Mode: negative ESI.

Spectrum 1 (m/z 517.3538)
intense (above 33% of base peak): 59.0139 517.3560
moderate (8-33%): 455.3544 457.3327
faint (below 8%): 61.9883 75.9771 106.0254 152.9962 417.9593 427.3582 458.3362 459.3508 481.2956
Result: Ion formula C31H49O6-; adduct and structure open. Collision energy 27.5.
Peak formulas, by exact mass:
  59.0139 C2H3O2-
  427.3582 C29H47O2- (C2H2O4 lost)
  455.3544 C30H47O3- (CH2O3 lost)
  457.3327 C29H45O4- (C2H4O2 lost)
  517.3560 C31H49O6- precursor

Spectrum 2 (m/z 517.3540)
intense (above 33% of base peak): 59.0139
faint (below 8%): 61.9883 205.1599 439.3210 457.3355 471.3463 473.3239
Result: No confident match or formula. Collision energy 27.5.

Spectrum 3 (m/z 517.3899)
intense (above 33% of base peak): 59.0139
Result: Ion formula C32H53O5-; adduct and structure open. Collision energy 27.5.
Structure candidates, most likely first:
  CC(=O)OC1CC2C3(C)CCC(O)C(C)(C)C3CCC2(C)C2(C)CCC(C3(C)CCC(C(C)(C)O)O3)C12 as [M-H]- 0.10
  gamma-Irigermanal, C=C1CCC(C)C(C)(C)C1CCC(C)=CCCC1(C)C(CCCO)C(=C(C)C=O)CCC1(C)O as [M+HCOO]- 0.04
  other 0.86
Peak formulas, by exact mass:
  59.0139 C2H3O2-

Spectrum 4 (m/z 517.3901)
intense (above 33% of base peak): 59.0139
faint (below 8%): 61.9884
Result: Ion formula C32H53O5-; adduct and structure open. Collision energy 27.5.
Peak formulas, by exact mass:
  59.0139 C2H3O2-

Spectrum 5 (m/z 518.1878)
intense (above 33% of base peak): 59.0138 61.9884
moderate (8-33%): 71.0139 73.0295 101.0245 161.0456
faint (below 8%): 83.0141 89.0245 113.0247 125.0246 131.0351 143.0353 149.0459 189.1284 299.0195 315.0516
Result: Ion formula probably C22H32NO13-. Collision energy 27.5.
Peak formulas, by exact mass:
  59.0138 C2H3O2-
  71.0139 C3H3O2-
  73.0295 C3H5O2-
  83.0141 C4H3O2-
  89.0245 C3H5O3-
  101.0245 C4H5O3-
  113.0247 C5H5O3-
  161.0456 C6H9O5-
  189.1284 C13H17O-

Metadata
Species named by the depositors: Ilex latifolia
Mass spectrometer: Q Exactive
Data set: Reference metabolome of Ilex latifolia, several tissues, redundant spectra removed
